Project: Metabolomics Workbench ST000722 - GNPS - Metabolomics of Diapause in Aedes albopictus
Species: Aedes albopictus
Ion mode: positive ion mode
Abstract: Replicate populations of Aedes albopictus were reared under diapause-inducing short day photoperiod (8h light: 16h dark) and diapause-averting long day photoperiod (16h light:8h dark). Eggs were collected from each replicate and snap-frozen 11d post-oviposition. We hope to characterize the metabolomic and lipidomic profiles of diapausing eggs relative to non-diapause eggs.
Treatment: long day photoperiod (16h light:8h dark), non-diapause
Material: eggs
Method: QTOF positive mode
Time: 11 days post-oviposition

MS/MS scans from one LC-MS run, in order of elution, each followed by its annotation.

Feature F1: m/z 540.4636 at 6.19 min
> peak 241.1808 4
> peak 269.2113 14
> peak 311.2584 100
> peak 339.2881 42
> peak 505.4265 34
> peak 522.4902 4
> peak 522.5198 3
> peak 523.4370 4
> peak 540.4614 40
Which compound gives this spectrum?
diacylglycerol; DG 29:2; C32H58O5; [M+NH4]+. Sum composition; the individual chains are not resolved.
Peak formulas, by exact mass: 241.1808 = C14H25O3+ | 269.2113 = C16H29O3+ | 311.2584 = C19H35O3+ | 339.2881 = C21H39O3+ | 505.4265 = C32H57O4+ (H2O + NH3 lost) | 523.4370 = C32H59O5+ (NH3 lost) | 540.4614 = precursor

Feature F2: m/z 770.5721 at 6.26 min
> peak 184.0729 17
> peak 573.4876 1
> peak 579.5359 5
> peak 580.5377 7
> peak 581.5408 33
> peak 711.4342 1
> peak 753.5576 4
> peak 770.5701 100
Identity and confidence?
The ion is best explained as C43H81NO8P+.
Peak formulas, by exact mass: 184.0729 = C5H15NO4P+ | 573.4876 = C37H65O4+ | 579.5359 = C37H71O4+ | 770.5701 = precursor

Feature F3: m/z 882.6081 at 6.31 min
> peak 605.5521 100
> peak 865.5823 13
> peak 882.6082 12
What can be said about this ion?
Composition C45H89NO13P+; not identified further. Likely class: Glycerophospholipids.
Peak formulas, by exact mass: 865.5823 = C45H86O13P+ (NH3 lost) | 882.6082 = precursor

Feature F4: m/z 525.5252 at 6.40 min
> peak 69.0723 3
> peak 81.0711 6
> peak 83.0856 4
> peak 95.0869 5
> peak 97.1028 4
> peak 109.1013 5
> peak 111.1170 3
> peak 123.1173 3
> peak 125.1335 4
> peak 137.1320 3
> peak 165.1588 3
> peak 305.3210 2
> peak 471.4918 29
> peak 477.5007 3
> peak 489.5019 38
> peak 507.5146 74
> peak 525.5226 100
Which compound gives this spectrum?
Likely formula C34H68O3 ([M+H]+, ion C34H69O3+).
Peak formulas, by exact mass: 83.0856 = C6H11+ | 109.1013 = C8H13+ | 111.1170 = C8H15+ | 123.1173 = C9H15+ | 125.1335 = C9H17+ | 137.1320 = C10H17+ | 471.4918 = C34H63+ (3 H2O lost) | 489.5019 = C34H65O+ (2 H2O lost) | 507.5146 = C34H67O2+ (H2O lost) | 525.5226 = precursor

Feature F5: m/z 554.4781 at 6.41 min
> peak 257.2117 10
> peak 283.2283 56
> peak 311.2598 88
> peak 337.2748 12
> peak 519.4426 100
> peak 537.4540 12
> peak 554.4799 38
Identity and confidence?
Composition C33H64NO5+; not identified further. Likely class: Glycerolipids.
Peak formulas, by exact mass: 257.2117 = C15H29O3+ | 311.2598 = C19H35O3+ | 337.2748 = C21H37O3+ | 519.4426 = C33H59O4+ (H2O + NH3 lost) | 537.4540 = C33H61O5+ (NH3 lost) | 554.4799 = precursor

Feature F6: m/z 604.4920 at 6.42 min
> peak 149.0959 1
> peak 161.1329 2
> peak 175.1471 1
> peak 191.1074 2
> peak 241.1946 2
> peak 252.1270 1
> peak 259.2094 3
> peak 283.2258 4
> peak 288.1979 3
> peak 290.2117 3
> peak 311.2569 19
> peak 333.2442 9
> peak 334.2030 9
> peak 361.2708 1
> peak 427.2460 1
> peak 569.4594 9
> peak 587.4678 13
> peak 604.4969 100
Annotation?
Level 4: C37H66NO5+.
Peak formulas, by exact mass: 149.0959 = C10H13O+ | 161.1329 = C12H17+ | 175.1471 = C13H19+ | 191.1074 = C12H15O2+ | 241.1946 = C18H25+ | 283.2258 = C17H31O3+ | 290.2117 = C18H28NO2+ | 311.2569 = C19H35O3+ | 333.2442 = C21H33O3+ | 334.2030 = C19H28NO4+ | 361.2708 = C23H37O3+ | 569.4594 = C37H61O4+ (H2O + NH3 lost) | 587.4678 = C37H63O5+ (NH3 lost) | 604.4969 = precursor

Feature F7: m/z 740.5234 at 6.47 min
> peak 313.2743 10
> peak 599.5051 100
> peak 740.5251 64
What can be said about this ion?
Composition C41H75NO8P+; not identified further. Likely class: Glycerophospholipids.
Peak formulas, by exact mass: 313.2743 = C19H37O3+ | 599.5051 = C39H67O4+ | 740.5251 = precursor

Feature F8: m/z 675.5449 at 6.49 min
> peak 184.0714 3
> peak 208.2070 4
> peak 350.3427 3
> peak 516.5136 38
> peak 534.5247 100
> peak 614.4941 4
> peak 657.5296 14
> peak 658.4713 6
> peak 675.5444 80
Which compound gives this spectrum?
Lipid PE-Cer 35:1;O2 (C37H75N2O6P, [M+H]+); chains and positions are not fixed.
Peak formulas, by exact mass: 208.2070 = C14H26N+ | 516.5136 = C35H66NO+ | 534.5247 = C35H68NO2+ | 657.5296 = C37H74N2O5P+ (H2O lost) | 675.5444 = precursor

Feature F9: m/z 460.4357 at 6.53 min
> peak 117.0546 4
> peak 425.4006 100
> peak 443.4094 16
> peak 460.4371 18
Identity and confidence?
Likely formula C27H54O4 ([M+NH4]+, ion C27H58NO4+). Likely class: Glycerolipids.
Peak formulas, by exact mass: 117.0546 = C5H9O3+ | 425.4006 = C27H53O3+ (H2O + NH3 lost) | 443.4094 = C27H55O4+ (NH3 lost) | 460.4371 = precursor

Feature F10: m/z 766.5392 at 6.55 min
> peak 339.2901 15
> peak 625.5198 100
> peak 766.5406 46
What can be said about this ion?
Fragments are those of a phosphatidylethanolamine. Mass fits PE 38:5, C43H76NO8P, as [M+H]+.
Peak formulas, by exact mass: 339.2901 = C21H39O3+ | 625.5198 = C41H69O4+ | 766.5406 = precursor

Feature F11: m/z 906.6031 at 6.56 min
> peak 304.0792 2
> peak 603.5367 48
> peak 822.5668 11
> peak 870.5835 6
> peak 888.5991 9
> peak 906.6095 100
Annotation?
Likely formula C47H88NO13P ([M+H]+, ion C47H89NO13P+). Likely class: Glycerophospholipids.
Peak formulas, by exact mass: 603.5367 = C39H71O4+ | 870.5835 = C47H85NO11P+ (2 H2O lost) | 888.5991 = C47H87NO12P+ (H2O lost) | 906.6095 = precursor
Candidates for C47H88NO13P [M+H]+, with the chance of each: CCCCCCCCC=CCCCCCCCC(=O)OCC(COP(=O)(O)OCCNCC1(O)OCC(O)C(O)C1O)OC(=O)CCCCCCCC=CCCCCCCCC: 46% | other: 54%

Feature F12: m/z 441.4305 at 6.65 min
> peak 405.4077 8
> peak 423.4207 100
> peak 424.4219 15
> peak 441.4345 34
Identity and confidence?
Likely formula C28H56O3 ([M+H]+, ion C28H57O3+). Likely class: Fatty Acyls.
Peak formulas, by exact mass: 405.4077 = C28H53O+ (2 H2O lost) | 423.4207 = C28H55O2+ (H2O lost) | 441.4345 = precursor

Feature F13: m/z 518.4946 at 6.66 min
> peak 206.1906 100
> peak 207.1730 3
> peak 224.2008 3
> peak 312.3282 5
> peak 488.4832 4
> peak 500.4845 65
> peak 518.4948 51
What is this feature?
Composition C34H64NO2+; not identified further. Likely class: Fatty Acyls.
Peak formulas, by exact mass: 206.1906 = C14H24N+ | 312.3282 = C20H42NO+ | 500.4845 = C34H62NO+ (H2O lost) | 518.4948 = precursor

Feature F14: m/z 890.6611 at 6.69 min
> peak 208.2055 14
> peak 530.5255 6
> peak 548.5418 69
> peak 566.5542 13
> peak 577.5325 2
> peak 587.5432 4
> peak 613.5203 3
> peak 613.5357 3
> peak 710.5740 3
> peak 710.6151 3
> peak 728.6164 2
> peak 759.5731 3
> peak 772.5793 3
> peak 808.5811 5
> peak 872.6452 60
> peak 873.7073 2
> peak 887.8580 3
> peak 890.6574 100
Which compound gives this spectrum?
Likely formula C48H91NO13 ([M+H]+, ion C48H92NO13+). Likely class: Sphingolipids.
Peak formulas, by exact mass: 208.2055 = C14H26N+ | 530.5255 = C36H68NO+ | 548.5418 = C36H70NO2+ | 566.5542 = C36H72NO3+ | 587.5432 = C39H71O3+ | 772.5793 = C39H82NO13+ | 808.5811 = C42H82NO13+ (C6H10 lost) | 872.6452 = C48H90NO12+ (H2O lost) | 890.6574 = precursor

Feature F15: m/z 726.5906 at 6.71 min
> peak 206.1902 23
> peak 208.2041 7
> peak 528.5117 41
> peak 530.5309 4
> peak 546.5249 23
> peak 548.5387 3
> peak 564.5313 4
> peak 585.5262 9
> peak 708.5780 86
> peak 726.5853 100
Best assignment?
Ion C42H80NO8+; neutral C42H79NO8, RDBE 4; structure open.
Peak formulas, by exact mass: 206.1902 = C14H24N+ | 208.2041 = C14H26N+ | 528.5117 = C36H66NO+ | 530.5309 = C36H68NO+ | 546.5249 = C36H68NO2+ | 564.5313 = C36H70NO3+ | 585.5262 = C39H69O3+ | 708.5780 = C42H78NO7+ (H2O lost) | 726.5853 = precursor

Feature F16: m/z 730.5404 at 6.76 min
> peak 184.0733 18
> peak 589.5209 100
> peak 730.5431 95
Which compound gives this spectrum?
Composition C40H77NO8P+; not identified further. Likely class: Glycerophospholipids.
Peak formulas, by exact mass: 184.0733 = C5H15NO4P+ | 589.5209 = C38H69O4+ | 730.5431 = precursor

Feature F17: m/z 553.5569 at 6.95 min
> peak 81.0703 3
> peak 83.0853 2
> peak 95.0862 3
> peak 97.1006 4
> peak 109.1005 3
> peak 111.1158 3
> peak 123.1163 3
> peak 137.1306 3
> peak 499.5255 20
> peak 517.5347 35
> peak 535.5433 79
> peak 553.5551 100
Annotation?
Likely formula C36H72O3 ([M+H]+, ion C36H73O3+).
Peak formulas, by exact mass: 95.0862 = C7H11+ | 97.1006 = C7H13+ | 499.5255 = C36H67+ (3 H2O lost) | 517.5347 = C36H69O+ (2 H2O lost) | 535.5433 = C36H71O2+ (H2O lost) | 553.5551 = precursor

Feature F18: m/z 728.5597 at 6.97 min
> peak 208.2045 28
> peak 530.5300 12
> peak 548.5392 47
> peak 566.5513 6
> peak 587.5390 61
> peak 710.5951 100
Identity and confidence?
No annotation.

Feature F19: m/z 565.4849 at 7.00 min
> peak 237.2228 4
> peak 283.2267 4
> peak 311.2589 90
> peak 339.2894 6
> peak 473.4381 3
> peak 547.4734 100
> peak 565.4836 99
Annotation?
Composition C35H65O5+; not identified further. Likely class: Glycerolipids.
Peak formulas, by exact mass: 237.2228 = C16H29O+ | 311.2589 = C19H35O3+ | 339.2894 = C21H39O3+ | 547.4734 = C35H63O4+ (H2O lost) | 565.4836 = precursor

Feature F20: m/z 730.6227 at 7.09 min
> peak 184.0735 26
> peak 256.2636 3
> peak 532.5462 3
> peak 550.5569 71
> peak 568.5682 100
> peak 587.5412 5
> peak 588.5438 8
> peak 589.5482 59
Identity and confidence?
Likely formula C42H83NO8 ([M+H]+, ion C42H84NO8+). Likely class: Sphingolipids.
Peak formulas, by exact mass: 184.0735 = C9H12O4+• | 550.5569 = C36H72NO2+ | 568.5682 = C36H74NO3+ | 587.5412 = C39H71O3+
